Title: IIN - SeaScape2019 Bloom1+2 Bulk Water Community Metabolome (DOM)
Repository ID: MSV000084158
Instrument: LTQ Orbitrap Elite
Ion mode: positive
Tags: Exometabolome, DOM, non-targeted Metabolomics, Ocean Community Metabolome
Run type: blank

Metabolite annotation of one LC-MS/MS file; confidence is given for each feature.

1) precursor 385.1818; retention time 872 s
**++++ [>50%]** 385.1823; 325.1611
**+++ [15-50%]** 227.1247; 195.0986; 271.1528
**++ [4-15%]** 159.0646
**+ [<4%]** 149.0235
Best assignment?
Likely formula C17H30O8 ([M+Na]+, ion C17H30NaO8+). Estimated probability 0.99.
Fragment ions: 149.0235 = C8H5O3+ | 159.0646 = C7H11O4+ | 195.0986 = C9H16NaO3+ | 227.1247 = C10H20NaO4+ | 271.1528 = C14H23O5+ | 325.1611 = C15H26NaO6+ (C2H4O2 lost) | 385.1823 = C17H30NaO8+ precursor

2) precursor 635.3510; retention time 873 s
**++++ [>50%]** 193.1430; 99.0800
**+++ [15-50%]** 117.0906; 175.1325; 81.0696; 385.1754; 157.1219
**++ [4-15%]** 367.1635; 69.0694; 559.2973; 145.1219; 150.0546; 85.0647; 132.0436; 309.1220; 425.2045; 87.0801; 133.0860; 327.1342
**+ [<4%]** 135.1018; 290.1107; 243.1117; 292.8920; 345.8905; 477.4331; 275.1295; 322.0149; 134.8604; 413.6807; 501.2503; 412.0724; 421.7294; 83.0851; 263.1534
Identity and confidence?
Likely formula C33H50N2O10 ([M+H]+, ion C33H51N2O10+). Class: Benzene and substituted derivatives. Estimated probability 0.92.
Fragment ions: 69.0694 = C5H9+ | 81.0696 = C6H9+ | 85.0647 = C5H9O+ | 87.0801 = C5H11O+ | 99.0800 = C6H11O+ | 117.0906 = C6H13O2+ | 132.0436 = C8H6NO+ | 133.0860 = C6H13O3+ | 145.1219 = C8H17O2+ | 150.0546 = C8H8NO2+ | 157.1219 = C9H17O2+ | 175.1325 = C9H19O3+ | 193.1430 = C9H21O4+ | 309.1220 = C18H17N2O3+ | 385.1754 = C21H25N2O5+

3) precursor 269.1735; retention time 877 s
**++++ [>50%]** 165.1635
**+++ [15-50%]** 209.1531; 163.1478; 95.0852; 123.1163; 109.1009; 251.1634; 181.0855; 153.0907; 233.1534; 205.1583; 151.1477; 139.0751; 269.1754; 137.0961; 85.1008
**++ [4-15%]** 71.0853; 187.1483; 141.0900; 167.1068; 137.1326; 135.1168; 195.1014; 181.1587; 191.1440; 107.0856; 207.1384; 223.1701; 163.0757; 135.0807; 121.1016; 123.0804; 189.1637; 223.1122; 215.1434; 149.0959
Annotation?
Ion formula C15H25O4+; adduct and structure open. Estimated probability 0.99.
Fragment ions: 71.0853 = C5H11+ | 85.1008 = C6H13+ | 95.0852 = C7H11+ | 107.0856 = C8H11+ | 109.1009 = C8H13+ | 121.1016 = C9H13+ | 123.0804 = C8H11O+ | 123.1163 = C9H15+ | 135.0807 = C9H11O+ | 135.1168 = C10H15+ | 137.0961 = C9H13O+ | 137.1326 = C10H17+ | 139.0751 = C8H11O2+ | 141.0900 = C8H13O2+ | 149.0959 = C10H13O+ | 151.1477 = C11H19+ | 153.0907 = C9H13O2+ | 163.1478 = C12H19+ | 165.1635 = C12H21+ | 167.1068 = C10H15O2+ | 181.0855 = C10H13O3+ (C5H12O lost) | 181.1587 = C12H21O+ (C3H4O3 lost) | 187.1483 = C14H19+ (CH6O4 lost) | 189.1637 = C14H21+ (CH4O4 lost) | 195.1014 = C11H15O3+ (C4H10O lost) | 205.1583 = C14H21O+ (CH2O2 + H2O lost) | 209.1531 = C13H21O2+ (C2H4O2 lost) | 215.1434 = C15H19O+ (3 H2O lost) | 233.1534 = C15H21O2+ (2 H2O lost) | 251.1634 = C15H23O3+ (H2O lost) | 269.1754 = C15H25O4+ precursor

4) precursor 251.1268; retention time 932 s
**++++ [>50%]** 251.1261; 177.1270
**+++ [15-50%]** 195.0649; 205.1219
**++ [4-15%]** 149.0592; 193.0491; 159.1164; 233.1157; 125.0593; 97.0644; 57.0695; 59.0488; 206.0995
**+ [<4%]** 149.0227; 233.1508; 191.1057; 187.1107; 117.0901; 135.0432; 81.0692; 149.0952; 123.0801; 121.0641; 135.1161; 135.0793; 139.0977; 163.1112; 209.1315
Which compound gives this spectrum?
Likely formula C14H18O4 ([M+H]+, ion C14H19O4+). Estimated probability 0.91.
Fragment ions: 57.0695 = C4H9+ | 59.0488 = C3H7O+ | 81.0692 = C6H9+ | 97.0644 = C6H9O+ | 117.0901 = C6H13O2+ | 125.0593 = C7H9O2+ | 135.0432 = C8H7O2+ | 149.0227 = C8H5O3+ | 149.0592 = C9H9O2+ | 159.1164 = C12H15+ (C2H4O4 lost) | 177.1270 = C12H17O+ (C2H2O3 lost) | 187.1107 = C13H15O+ (CH2O2 + H2O lost) | 191.1057 = C12H15O2+ (C2H4O2 lost) | 193.0491 = C10H9O4+ (C4H10 lost) | 195.0649 = C10H11O4+ (C4H8 lost) | 205.1219 = C13H17O2+ (CH2O2 lost) | 233.1157 = C14H17O3+ (H2O lost) | 251.1261 = C14H19O4+ precursor

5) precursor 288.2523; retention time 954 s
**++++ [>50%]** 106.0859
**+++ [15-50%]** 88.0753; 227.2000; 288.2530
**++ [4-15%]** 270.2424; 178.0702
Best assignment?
Lauryl diethanolamide, C16H33NO3, [M+H]+, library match (level 2). SMILES CCCCCCCCCCCC(=O)N(CCO)CCO Branching and double-bond position are not determined by this spectrum. (Lipids and lipid-like molecules > Fatty Acyls).
Fragment ions: 88.0753 = C4H10NO+ | 106.0859 = C4H12NO2+ | 227.2000 = C14H27O2+ (C2H7NO lost) | 270.2424 = C16H32NO2+ (H2O lost) | 288.2530 = C16H34NO3+ precursor

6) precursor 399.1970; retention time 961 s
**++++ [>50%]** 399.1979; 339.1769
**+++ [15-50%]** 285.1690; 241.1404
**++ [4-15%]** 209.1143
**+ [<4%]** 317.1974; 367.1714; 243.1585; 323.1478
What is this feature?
Likely formula C18H32O8 ([M+Na]+, ion C18H32NaO8+). Class: Glycerolipids. Estimated probability 1.00.
Fragment ions: 209.1143 = C10H18NaO3+ | 241.1404 = C11H22NaO4+ | 285.1690 = C15H25O5+ | 339.1769 = C16H28NaO6+ (C2H4O2 lost) | 367.1714 = C17H28NaO7+ (CH4O lost) | 399.1979 = C18H32NaO8+ precursor
Structure candidates for C18H32O8 [M+Na]+, most likely first: COC(CCCCCCCC(=O)OC(COC(C)=O)COC(C)=O)OC (in silico), p=0.09 | COC(CCCCCCCC(=O)OCC(COC(C)=O)OC(C)=O)OC (in silico), p=0.06 | not listed, p=0.85

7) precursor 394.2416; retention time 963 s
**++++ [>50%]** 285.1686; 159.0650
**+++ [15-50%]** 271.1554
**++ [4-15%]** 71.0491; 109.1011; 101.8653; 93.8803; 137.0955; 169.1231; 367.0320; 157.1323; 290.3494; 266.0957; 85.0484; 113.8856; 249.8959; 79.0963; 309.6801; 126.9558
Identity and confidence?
Likely formula C18H32O8 ([M+NH4]+, ion C18H36NO8+). Class: Glycerolipids. Another ion of the same compound would help confirm this. Estimated probability 0.92.
Fragment ions: 71.0491 = C4H7O+ | 109.1011 = C8H13+ | 137.0955 = C9H13O+ | 159.0650 = C7H11O4+ | 285.1686 = C15H25O5+

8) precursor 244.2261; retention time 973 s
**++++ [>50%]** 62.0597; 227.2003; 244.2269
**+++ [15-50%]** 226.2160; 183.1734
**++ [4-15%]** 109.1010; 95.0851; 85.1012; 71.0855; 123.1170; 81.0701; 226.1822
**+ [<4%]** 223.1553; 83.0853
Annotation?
[M+H]+, C14H29NO2, CCCCCCCCCCCC(=O)NCCO, N-lauroylethanolamine [level 2] Shorthand NAE 12:0. The spectrum does not place double bonds or branches.
Fragment ions: 62.0597 = C2H8NO+ | 71.0855 = C5H11+ | 81.0701 = C6H9+ | 83.0853 = C6H11+ | 85.1012 = C6H13+ | 95.0851 = C7H11+ | 109.1010 = C8H13+ | 123.1170 = C9H15+ | 183.1734 = C12H23O+ (C2H7NO lost) | 226.2160 = C14H28NO+ (H2O lost) | 227.2003 = C14H27O2+ (NH3 lost) | 244.2269 = C14H30NO2+ precursor

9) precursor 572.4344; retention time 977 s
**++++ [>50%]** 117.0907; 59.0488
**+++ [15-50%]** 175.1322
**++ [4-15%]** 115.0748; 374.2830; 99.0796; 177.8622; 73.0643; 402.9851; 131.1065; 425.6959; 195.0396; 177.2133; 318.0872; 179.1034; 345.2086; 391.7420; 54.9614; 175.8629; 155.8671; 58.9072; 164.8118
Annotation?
Likely formula C28H58O10 ([M+NH4]+, ion C28H62NO10+). Class: Organooxygen compounds. Estimated probability 0.92.
Fragment ions: 59.0488 = C3H7O+ | 73.0643 = C4H9O+ | 99.0796 = C6H11O+ | 115.0748 = C6H11O2+ | 117.0907 = C6H13O2+ | 131.1065 = C7H15O2+ | 175.1322 = C9H19O3+
Structure candidates for C28H58O10 [M+NH4]+, most likely first: COC(C)COC(C)COC(C)COC(C)COC(C)COC(C)COC(C)COC(C)COC(C)CO, p=0.30 | COCC(C)OCC(C)OCC(C)OCC(C)OCC(C)OCC(C)OCC(C)OCC(C)OCC(C)O, p=0.27 | not listed, p=0.43

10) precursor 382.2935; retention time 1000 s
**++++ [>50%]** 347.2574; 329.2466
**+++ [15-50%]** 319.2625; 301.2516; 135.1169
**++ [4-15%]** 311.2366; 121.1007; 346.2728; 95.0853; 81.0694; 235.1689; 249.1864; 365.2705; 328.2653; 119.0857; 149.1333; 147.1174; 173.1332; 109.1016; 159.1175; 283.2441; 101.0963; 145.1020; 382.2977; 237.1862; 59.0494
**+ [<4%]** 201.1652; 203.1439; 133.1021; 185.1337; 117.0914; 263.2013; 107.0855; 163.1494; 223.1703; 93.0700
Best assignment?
Ion formula C22H40NO4+; adduct and structure open. Estimated probability 0.96.
Fragment ions: 59.0494 = C3H7O+ | 81.0694 = C6H9+ | 95.0853 = C7H11+ | 101.0963 = C6H13O+ | 109.1016 = C8H13+ | 119.0857 = C9H11+ | 121.1007 = C9H13+ | 135.1169 = C10H15+ | 147.1174 = C11H15+ | 235.1689 = C15H23O2+ | 301.2516 = C21H33O+ (CH7NO3 lost) | 311.2366 = C22H31O+ (H9NO3 lost) | 319.2625 = C21H35O2+ (CH5NO2 lost) | 329.2466 = C22H33O2+ (2 H2O + NH3 lost) | 346.2728 = C22H36NO2+ (2 H2O lost) | 347.2574 = C22H35O3+ (H2O + NH3 lost) | 382.2977 = C22H40NO4+ precursor

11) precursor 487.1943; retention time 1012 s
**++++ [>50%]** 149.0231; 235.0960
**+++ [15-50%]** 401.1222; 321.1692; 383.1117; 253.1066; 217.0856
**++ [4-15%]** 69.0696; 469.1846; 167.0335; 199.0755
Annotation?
Ion formula C26H31O9+; adduct and structure open. Estimated probability 0.94.
Fragment ions: 69.0696 = C5H9+ | 149.0231 = C8H5O3+ | 167.0335 = C8H7O4+ | 199.0755 = C13H11O2+ | 217.0856 = C13H13O3+ | 235.0960 = C13H15O4+ | 253.1066 = C13H17O5+ | 321.1692 = C18H25O5+ | 383.1117 = C21H19O7+ | 401.1222 = C21H21O8+ (C5H10O lost) | 469.1846 = C26H29O8+ (H2O lost)

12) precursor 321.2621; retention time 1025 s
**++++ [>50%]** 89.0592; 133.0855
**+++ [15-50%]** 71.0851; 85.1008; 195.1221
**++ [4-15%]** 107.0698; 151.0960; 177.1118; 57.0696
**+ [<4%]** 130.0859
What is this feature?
Likely formula C17H36O5 ([M+H]+, ion C17H37O5+). Class: Organooxygen compounds. Estimated probability 0.97.
Fragment ions: 57.0696 = C4H9+ | 71.0851 = C5H11+ | 85.1008 = C6H13+ | 107.0698 = C4H11O3+ | 151.0960 = C6H15O4+ | 195.1221 = C8H19O5+
Structure candidates for C17H36O5 [M+H]+, most likely first: 2-[2-[2-(2-nonoxyethoxy)ethoxy]ethoxy]ethanol, CCCCCCCCCOCCOCCOCCOCCO, p=0.30 | 2-[2-[2-[2-(7-methyloctoxy)ethoxy]ethoxy]ethoxy]ethanol, CC(C)CCCCCCOCCOCCOCCOCCO, p=0.04 | not listed, p=0.66

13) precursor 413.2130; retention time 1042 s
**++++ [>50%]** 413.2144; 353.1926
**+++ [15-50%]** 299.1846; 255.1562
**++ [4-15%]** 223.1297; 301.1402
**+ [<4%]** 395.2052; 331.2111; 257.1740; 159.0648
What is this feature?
Likely formula C19H34O8 ([M+Na]+, ion C19H34NaO8+). Estimated probability 0.97.
Fragment ions: 223.1297 = C11H20NaO3+ | 255.1562 = C12H24NaO4+ | 257.1740 = C14H25O4+ | 299.1846 = C16H27O5+ | 331.2111 = C17H31O6+ (C2H3NaO2 lost) | 353.1926 = C17H30NaO6+ (C2H4O2 lost) | 413.2144 = C19H34NaO8+ precursor
Structure candidates for C19H34O8 [M+Na]+, most likely first: COC(CCCCCCCCC(=O)OC(COC(C)=O)COC(C)=O)OC (in silico), p=0.16 | COC(CCCCCCCCC(=O)OCC(COC(C)=O)OC(C)=O)OC (in silico), p=0.03 | not listed, p=0.81

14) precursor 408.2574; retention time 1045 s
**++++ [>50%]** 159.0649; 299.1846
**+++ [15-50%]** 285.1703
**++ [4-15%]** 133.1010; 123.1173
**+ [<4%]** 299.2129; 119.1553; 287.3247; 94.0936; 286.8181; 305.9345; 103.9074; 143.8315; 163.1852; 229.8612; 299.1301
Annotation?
Likely formula C19H34O8 ([M+NH4]+, ion C19H38NO8+). Another ion of the same compound would help confirm this. Estimated probability 0.92.
Fragment ions: 123.1173 = C9H15+ | 133.1010 = C10H13+ | 159.0649 = C7H11O4+ | 299.1846 = C16H27O5+

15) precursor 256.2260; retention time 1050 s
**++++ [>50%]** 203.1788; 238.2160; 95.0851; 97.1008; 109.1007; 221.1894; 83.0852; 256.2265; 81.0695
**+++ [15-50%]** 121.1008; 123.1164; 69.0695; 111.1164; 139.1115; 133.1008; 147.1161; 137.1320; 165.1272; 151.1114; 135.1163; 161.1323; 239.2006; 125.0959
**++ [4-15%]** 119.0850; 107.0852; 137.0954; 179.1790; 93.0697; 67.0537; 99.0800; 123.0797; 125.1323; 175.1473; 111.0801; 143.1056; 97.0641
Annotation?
Ion formula C15H30NO2+; adduct and structure open. Estimated probability 0.99.
Fragment ions: 67.0537 = C5H7+ | 69.0695 = C5H9+ | 81.0695 = C6H9+ | 83.0852 = C6H11+ | 93.0697 = C7H9+ | 95.0851 = C7H11+ | 97.0641 = C6H9O+ | 97.1008 = C7H13+ | 99.0800 = C6H11O+ | 107.0852 = C8H11+ | 109.1007 = C8H13+ | 111.0801 = C7H11O+ | 111.1164 = C8H15+ | 119.0850 = C9H11+ | 121.1008 = C9H13+ | 123.0797 = C8H11O+ | 123.1164 = C9H15+ | 125.0959 = C8H13O+ | 125.1323 = C9H17+ | 133.1008 = C10H13+ | 135.1163 = C10H15+ | 137.0954 = C9H13O+ | 137.1320 = C10H17+ | 139.1115 = C9H15O+ | 143.1056 = C8H15O2+ | 161.1323 = C12H17+ (C3H13NO2 lost) | 175.1473 = C13H19+ (C2H11NO2 lost) | 179.1790 = C13H23+ (C2H7NO2 lost) | 203.1788 = C15H23+ (2 H2O + NH3 lost) | 221.1894 = C15H25O+ (H2O + NH3 lost) | 238.2160 = C15H28NO+ (H2O lost) | 239.2006 = C15H27O2+ (NH3 lost) | 256.2265 = C15H30NO2+ precursor

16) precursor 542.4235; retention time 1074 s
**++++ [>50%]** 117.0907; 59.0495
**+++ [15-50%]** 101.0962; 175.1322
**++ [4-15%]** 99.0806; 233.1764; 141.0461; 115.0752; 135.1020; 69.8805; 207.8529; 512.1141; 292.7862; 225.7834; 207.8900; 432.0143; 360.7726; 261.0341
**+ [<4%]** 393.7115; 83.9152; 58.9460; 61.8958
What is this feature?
Likely formula C27H56O9 ([M+NH4]+, ion C27H60NO9+). Estimated probability 0.95.
Fragment ions: 59.0495 = C3H7O+ | 99.0806 = C6H11O+ | 101.0962 = C6H13O+ | 115.0752 = C6H11O2+ | 117.0907 = C6H13O2+ | 135.1020 = C6H15O3+ | 175.1322 = C9H19O3+
Structure candidates for C27H56O9 [M+NH4]+, most likely first: CCCOC(C)COC(C)COC(C)COC(C)COC(C)COC(C)COC(C)COC(C)CO, p=0.21 | CC(O)COC(C)COC(C)COC(C)COC(C)COC(C)COC(C)COC(C)COC(C)C (in silico), p=0.15 | not listed, p=0.64

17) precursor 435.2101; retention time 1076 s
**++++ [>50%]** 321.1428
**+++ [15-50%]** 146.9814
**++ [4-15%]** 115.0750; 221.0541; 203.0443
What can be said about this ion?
Likely formula C18H37O8P ([M+Na]+, ion C18H37NaO8P+). Class: Organic phosphoric acids and derivatives. Estimated probability 0.98.
Fragment ions: 115.0750 = C6H11O2+ | 146.9814 = C2H5NaO4P+ | 203.0443 = C6H13NaO4P+ | 221.0541 = C6H15NaO5P+ | 321.1428 = C12H27NaO6P+
Structure candidates for C18H37O8P [M+Na]+, most likely first: bis(2-butoxyethyl) 2-(4-oxobutoxy)ethyl phosphate, CCCCOCCOP(=O)(OCCOCCCC)OCCOCCCC=O, p=0.11 | CCCCOCCOP(=O)(OCCOCCCC)OCCOC(=O)CCC (in silico), p=0.08 | CCCCOCCOP(=O)(OCCOCCCC)OCCOC(=O)C(C)C (in silico), p=0.03 | not listed, p=0.78

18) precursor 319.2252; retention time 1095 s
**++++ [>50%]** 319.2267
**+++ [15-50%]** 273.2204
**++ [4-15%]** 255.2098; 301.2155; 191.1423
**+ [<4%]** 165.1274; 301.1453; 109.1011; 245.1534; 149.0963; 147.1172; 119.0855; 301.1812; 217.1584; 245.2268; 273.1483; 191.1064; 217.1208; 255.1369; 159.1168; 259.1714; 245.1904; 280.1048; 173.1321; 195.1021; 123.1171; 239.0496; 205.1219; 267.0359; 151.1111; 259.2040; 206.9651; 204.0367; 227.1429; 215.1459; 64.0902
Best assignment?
Ion formula C20H31O3+; adduct and structure open. Estimated probability 1.00.
Fragment ions: 109.1011 = C8H13+ | 119.0855 = C9H11+ | 123.1171 = C9H15+ | 147.1172 = C11H15+ | 149.0963 = C10H13O+ | 151.1111 = C10H15O+ | 159.1168 = C12H15+ | 165.1274 = C11H17O+ | 173.1321 = C13H17+ | 191.1064 = C12H15O2+ | 191.1423 = C13H19O+ | 205.1219 = C13H17O2+ | 217.1208 = C14H17O2+ | 217.1584 = C15H21O+ | 245.1534 = C16H21O2+ (C4H10O lost) | 255.2098 = C19H27+ (CH2O2 + H2O lost) | 259.2040 = C18H27O+ (C2H4O2 lost) | 273.2204 = C19H29O+ (CH2O2 lost) | 301.2155 = C20H29O2+ (H2O lost) | 319.2267 = C20H31O3+ precursor
